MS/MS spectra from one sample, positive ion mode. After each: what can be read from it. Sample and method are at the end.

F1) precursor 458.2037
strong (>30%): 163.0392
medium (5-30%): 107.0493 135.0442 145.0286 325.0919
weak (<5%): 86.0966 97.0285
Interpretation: O=C(C=Cc1ccc(O)c(O)c1)OCC1OC(OC2CCCCC2O)C(O)C(O)C1O or a close isomer (C21H28O10, [M+NH4]+). Likely class: Cinnamic acids and derivatives. (p = 0.91). RT = 4.4 min.
Possible structures for C21H28O10 [M+NH4]+ (probability): O=C(C=Cc1ccc(O)c(O)c1)OC1C(O)C(CO)OC(OC2CCCCC2O)C1O (30%); Grandidentoside, O=C(C=Cc1ccc(O)c(O)c1)OC1C(OC2CCCCC2O)OC(CO)C(O)C1O (19%); O=C(C=Cc1ccc(O)c(O)c1)OCC1OC(OC2CCCCC2O)C(O)C(O)C1O (8%); none of these (43%)
Peaks: m/z 325.0919 C15H17O8+ (C6H15NO2 lost); m/z 163.0392 C9H7O3+; m/z 145.0286 C9H5O2+; m/z 135.0442 C8H7O2+; m/z 107.0493 C7H7O+; m/z 97.0285 C5H5O2+

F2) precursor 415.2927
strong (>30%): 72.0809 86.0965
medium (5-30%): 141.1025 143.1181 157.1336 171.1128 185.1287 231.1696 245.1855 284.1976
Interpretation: C20H39N4O5+; most likely C20H38N4O5 as [M+H]+. No structure assigned. Likely class: Polypeptides. (p = 0.94). RT = 4.4 min.
Possible structures for C20H38N4O5 [M+H]+ (probability): CCC(C)C(NC(=O)C(NC(=O)C(NC(=O)C(C)N)C(C)CC)C(C)C)C(=O)O (in silico) (7%); CCC(C)C(NC(=O)C(C)N)C(=O)NC(C(=O)NC(CC(C)C)C(=O)O)C(C)C (in silico) (3%); none of these (90%)
Peaks: m/z 284.1976 C14H26N3O3+ (C6H13NO2 lost); m/z 245.1855 C12H25N2O3+ (C8H14N2O2 lost); m/z 185.1287 C9H17N2O2+; m/z 171.1128 C8H15N2O2+; m/z 157.1336 C8H17N2O+; m/z 143.1181 C7H15N2O+; m/z 141.1025 C7H13N2O+; m/z 86.0965 C5H12N+; m/z 72.0809 C4H10N+

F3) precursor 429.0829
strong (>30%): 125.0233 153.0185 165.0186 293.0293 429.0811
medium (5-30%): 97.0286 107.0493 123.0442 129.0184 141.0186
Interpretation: Composition C21H17O10+; not identified further. (p = 0.97). RT = 4.4 min.
Peaks: m/z 429.0811 C21H17O10+ precursor; m/z 293.0293 C13H9O8+ (C8H8O2 lost); m/z 165.0186 C8H5O4+; m/z 153.0185 C7H5O4+; m/z 141.0186 C6H5O4+; m/z 129.0184 C5H5O4+; m/z 125.0233 C6H5O3+; m/z 123.0442 C7H7O2+; m/z 107.0493 C7H7O+; m/z 97.0286 C5H5O2+

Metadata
Organism: Mus musculus
Instrument: Q Exactive
Dataset: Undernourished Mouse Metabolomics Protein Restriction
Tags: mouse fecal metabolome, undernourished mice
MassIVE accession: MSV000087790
